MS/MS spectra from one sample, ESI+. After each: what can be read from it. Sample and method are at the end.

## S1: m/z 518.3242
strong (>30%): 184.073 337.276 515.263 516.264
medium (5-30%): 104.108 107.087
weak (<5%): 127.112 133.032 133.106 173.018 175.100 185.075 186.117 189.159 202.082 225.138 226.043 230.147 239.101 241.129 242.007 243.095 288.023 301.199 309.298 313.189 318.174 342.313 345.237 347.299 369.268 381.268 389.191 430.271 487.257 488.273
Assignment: LPC 18:3, C26H48NO7P, [M+H]+; lysophosphatidylcholine by its class-specific fragments. The chain is known only by its carbons and double bonds. RT = 5.6 min.
Annotated peaks: 337.276 C24H35N+•; 184.073 C5H15NO4P+

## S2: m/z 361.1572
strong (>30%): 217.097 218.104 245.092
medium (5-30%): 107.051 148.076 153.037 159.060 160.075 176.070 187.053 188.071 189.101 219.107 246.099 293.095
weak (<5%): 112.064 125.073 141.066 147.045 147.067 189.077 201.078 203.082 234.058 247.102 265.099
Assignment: Level 2: Fusaperazine E | C19H24N2O3S | [M+H]+ | CSC1C(=O)N(C)C(=Cc2ccc(OCC=C(C)C)cc2)C(=O)N1C. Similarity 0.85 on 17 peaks. RT = 5.6 min.
Annotated peaks: 246.099 C13H14N2O3+•; 245.092 C13H13N2O3+; 218.104 C12H14N2O2+•; 217.097 C12H13N2O2+; 188.071 C11H10NO2+; 176.070 C10H10NO2+; 160.075 C10H10NO+; 153.037 C8H9OS+; 148.076 C9H10NO+; 141.066 C6H9N2O2+

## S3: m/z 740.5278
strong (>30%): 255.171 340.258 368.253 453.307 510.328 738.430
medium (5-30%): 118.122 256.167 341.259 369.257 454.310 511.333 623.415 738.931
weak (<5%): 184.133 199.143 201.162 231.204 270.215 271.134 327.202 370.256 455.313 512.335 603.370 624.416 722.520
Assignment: C37H70N7O8+; most likely C37H69N7O8 as [M+H]+. No structure assigned. RT = 5.9 min.
Annotated peaks: 623.415 C31H55N6O7+; 510.328 C25H44N5O6+; 453.307 C23H41N4O5+; 368.253 C19H34N3O4+; 340.258 C18H34N3O3+; 255.171 C13H23N2O3+; 118.122 C6H16NO+

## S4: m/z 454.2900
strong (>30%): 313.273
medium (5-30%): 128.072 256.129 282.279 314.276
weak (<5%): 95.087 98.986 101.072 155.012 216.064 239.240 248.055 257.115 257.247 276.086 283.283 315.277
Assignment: Fragments are those of a lysophosphatidylethanolamine. Mass fits LPE 16:0, C21H44NO7P, as [M+H]+. Branching and the place of the chain on the backbone are not determined. RT = 6.0 min.
Annotated peaks: 313.273 C19H37O3+; 282.279 C18H36NO+

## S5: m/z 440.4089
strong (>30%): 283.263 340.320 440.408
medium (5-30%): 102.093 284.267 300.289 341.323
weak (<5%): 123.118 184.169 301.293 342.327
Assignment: C27H54NO3+; most likely C27H53NO3 as [M+H]+. No structure assigned. RT = 6.7 min.
Chance of each structure for C27H53NO3 [M+H]+: CCCCCCCCCCCCCCCC(=O)OCCN1C(C)(C)CC(O)CC1(C)C (in silico): 0.20; none of these: 0.80
Annotated peaks: 440.408 C27H54NO3+ precursor; 340.320 C21H42NO2+; 300.289 C18H38NO2+; 283.263 C18H35O2+

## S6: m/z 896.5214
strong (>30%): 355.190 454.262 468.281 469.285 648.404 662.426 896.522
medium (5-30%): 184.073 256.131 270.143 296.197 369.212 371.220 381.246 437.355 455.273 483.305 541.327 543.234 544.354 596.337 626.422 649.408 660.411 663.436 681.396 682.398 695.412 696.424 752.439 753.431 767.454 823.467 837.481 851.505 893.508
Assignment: Unassigned. RT = 6.8 min

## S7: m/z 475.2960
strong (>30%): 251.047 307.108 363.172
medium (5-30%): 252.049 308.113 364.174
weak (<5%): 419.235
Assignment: C28H44O4P+; most likely C28H43O4P as [M+H]+. No structure assigned. RT = 7.0 min.
Chance of each structure for C28H43O4P [M+H]+: bis(2,4-ditert-butylphenyl) hydrogen phosphate, CC(C)(C)c1ccc(OP(=O)(O)Oc2ccc(C(C)(C)C)cc2C(C)(C)C)c(C(C)(C)C)c1: 0.30; bis(2,6-ditert-butylphenyl) hydrogen phosphate, CC(C)(C)c1cccc(C(C)(C)C)c1OP(=O)(O)Oc1c(C(C)(C)C)cccc1C(C)(C)C: 0.07; CC(C)(C)CC(C)(C)c1ccc(OP(=O)(O)Oc2ccc(C(C)(C)CC(C)(C)C)cc2)cc1: 0.04; bis(3,5-ditert-butylphenyl) hydrogen phosphate, CC(C)(C)c1cc(OP(=O)(O)Oc2cc(C(C)(C)C)cc(C(C)(C)C)c2)cc(C(C)(C)C)c1: 0.03; none of these: 0.56
Annotated peaks: 363.172 C20H28O4P+; 307.108 C16H20O4P+; 251.047 C12H12O4P+

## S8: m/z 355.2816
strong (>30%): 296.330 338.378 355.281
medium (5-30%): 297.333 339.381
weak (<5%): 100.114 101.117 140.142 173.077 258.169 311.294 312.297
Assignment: Unknown. RT = 7.1 min

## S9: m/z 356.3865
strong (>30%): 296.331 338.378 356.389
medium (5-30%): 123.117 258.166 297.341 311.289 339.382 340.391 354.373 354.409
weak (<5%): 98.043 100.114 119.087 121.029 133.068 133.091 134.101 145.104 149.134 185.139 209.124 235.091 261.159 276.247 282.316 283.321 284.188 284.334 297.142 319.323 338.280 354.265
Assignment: C23H50NO+; most likely C23H49NO as [M+H]+. No structure assigned. RT = 7.1 min.
Annotated peaks: 356.389 C23H50NO+ precursor; 338.378 C23H48N+ (loss of H2O); 296.331 C20H42N+ (loss of C3H8O); 123.117 C9H15+

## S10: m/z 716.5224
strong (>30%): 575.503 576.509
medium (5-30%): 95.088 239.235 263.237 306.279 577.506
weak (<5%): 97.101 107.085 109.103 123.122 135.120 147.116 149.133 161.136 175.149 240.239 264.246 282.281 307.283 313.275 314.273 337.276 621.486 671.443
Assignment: Level 3: PE 34:2 | C39H74NO8P | [M+H]+. RT = 8.1 min.
Annotated peaks: 575.503 C37H67O4+; 313.275 C19H37O3+; 306.279 C20H36NO+; 263.237 C18H31O+

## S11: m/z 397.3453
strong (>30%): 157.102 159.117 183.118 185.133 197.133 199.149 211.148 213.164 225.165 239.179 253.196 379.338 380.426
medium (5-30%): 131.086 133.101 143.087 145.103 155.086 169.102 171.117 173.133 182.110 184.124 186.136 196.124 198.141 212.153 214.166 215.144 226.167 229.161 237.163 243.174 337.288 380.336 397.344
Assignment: Ion formula C28H45O+; adduct and structure open. RT = 8.3 min.
Annotated peaks: 397.344 C28H45O+ precursor; 379.338 C28H43+ (loss of H2O); 337.288 C25H37+ (loss of C3H8O); 253.196 C19H25+; 243.174 C17H23O+; 239.179 C18H23+; 215.144 C15H19O+; 213.164 C16H21+; 211.148 C16H19+; 199.149 C15H19+; 198.141 C15H18+•; 197.133 C15H17+; 196.124 C15H16+•; 185.133 C14H17+; 173.133 C13H17+; 171.117 C13H15+; 169.102 C13H13+; 159.117 C12H15+; 157.102 C12H13+; 155.086 C12H11+; 133.101 C10H13+; 131.086 C10H11+

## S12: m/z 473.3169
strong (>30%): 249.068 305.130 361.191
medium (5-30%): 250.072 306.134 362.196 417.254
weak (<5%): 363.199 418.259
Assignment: C29H46O3P+; most likely C29H45O3P as [M+H]+. No structure assigned. Class: Benzene and substituted derivatives. RT = 8.4 min.
Chance of each structure for C29H45O3P [M+H]+: CC(C)(C)c1ccc(OP(C)(=O)Oc2ccc(C(C)(C)C)cc2C(C)(C)C)c(C(C)(C)C)c1: 0.25; bis(2,4-ditert-butylphenyl) methyl phosphite, COP(Oc1ccc(C(C)(C)C)cc1C(C)(C)C)Oc1ccc(C(C)(C)C)cc1C(C)(C)C: 0.14; Cc1cc(C(C)(C)C)c(OP(O)Oc2ccc(C(C)(C)C)cc2C(C)(C)C)c(C(C)(C)C)c1: 0.11; none of these: 0.50
Annotated peaks: 417.254 C25H38O3P+ (loss of C4H8); 361.191 C21H30O3P+; 305.130 C17H22O3P+; 249.068 C13H14O3P+

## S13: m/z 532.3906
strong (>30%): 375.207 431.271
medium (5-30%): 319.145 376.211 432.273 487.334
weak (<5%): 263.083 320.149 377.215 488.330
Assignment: Ion formula C32H55NO3P+; adduct and structure open. RT = 8.6 min.
Annotated peaks: 487.334 C30H48O3P+ (loss of C2H7N); 431.271 C26H40O3P+; 375.207 C22H32O3P+; 319.145 C18H24O3P+; 263.083 C14H16O3P+

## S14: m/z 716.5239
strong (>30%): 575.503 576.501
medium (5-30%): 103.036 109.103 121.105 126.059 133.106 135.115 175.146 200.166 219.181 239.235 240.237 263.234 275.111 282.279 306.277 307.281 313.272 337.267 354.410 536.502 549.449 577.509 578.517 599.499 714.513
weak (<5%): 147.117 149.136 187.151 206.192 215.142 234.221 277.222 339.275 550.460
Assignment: PE 34:2, C39H74NO8P, [M+H]+; phosphatidylethanolamine by its class-specific fragments. Only the total of carbons and double bonds is known. RT = 8.7 min.
Annotated peaks: 578.517 C36H68NO4+; 576.501 C36H66NO4+; 575.503 C37H67O4+; 549.449 C34H61O5+; 536.502 C34H66NO3+; 354.410 C24H52N+; 313.272 C19H37O3+; 306.277 C20H36NO+; 282.279 C18H36NO+; 234.221 C16H28N+; 215.142 C15H19O+; 147.117 C11H15+

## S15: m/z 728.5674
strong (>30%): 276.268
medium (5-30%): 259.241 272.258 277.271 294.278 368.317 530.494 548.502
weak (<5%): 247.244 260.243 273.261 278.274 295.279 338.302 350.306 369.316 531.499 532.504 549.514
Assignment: Lipid HexCer 35:2;O3 (C41H77NO9, [M+H]+); chains and positions are not fixed. RT = 8.8 min.
Annotated peaks: 548.502 C35H66NO3+; 530.494 C35H64NO2+; 368.317 C22H42NO3+; 294.278 C19H36NO+; 276.268 C19H34N+; 272.258 C16H34NO2+; 259.241 C19H31+

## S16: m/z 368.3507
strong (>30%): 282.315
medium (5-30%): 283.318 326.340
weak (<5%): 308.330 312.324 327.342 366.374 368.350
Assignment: Ion formula C23H46NO2+; adduct and structure open. RT = 9.0 min.
Annotated peaks: 368.350 C23H46NO2+ precursor; 326.340 C21H44NO+ (loss of C2H2O); 308.330 C21H42N+ (loss of C2H4O2); 282.315 C19H40N+ (loss of C4H6O2)

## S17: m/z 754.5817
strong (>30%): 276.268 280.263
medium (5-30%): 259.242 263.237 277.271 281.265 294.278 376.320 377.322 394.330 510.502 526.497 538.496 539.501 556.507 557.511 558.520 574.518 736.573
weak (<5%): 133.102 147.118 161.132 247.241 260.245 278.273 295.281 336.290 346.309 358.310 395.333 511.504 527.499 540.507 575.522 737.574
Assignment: C43H80NO9+; most likely C43H79NO9 as [M+H]+. No structure assigned. RT = 9.1 min.
Annotated peaks: 736.573 C43H78NO8+ (loss of H2O); 574.518 C37H68NO3+; 556.507 C37H66NO2+; 526.497 C36H64NO+; 510.502 C36H64N+; 394.330 C24H44NO3+; 376.320 C24H42NO2+; 358.310 C24H40NO+; 346.309 C23H40NO+; 294.278 C19H36NO+; 280.263 C18H34NO+; 276.268 C19H34N+; 263.237 C18H31O+; 259.242 C19H31+

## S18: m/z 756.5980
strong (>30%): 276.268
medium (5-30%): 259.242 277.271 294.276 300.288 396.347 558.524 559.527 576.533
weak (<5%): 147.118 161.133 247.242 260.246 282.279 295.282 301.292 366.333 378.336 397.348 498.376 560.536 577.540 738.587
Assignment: C43H82NO9+; most likely C43H81NO9 as [M+H]+. No structure assigned. RT = 9.2 min.
Annotated peaks: 576.533 C37H70NO3+; 558.524 C37H68NO2+; 396.347 C24H46NO3+; 300.288 C18H38NO2+; 276.268 C19H34N+; 259.242 C19H31+

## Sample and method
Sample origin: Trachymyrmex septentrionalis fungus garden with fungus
Mass spectrometer: maXis
Material: fungus garden
Strain: JKS1884
Extract: dichloromethane-methanol 2:1
Method: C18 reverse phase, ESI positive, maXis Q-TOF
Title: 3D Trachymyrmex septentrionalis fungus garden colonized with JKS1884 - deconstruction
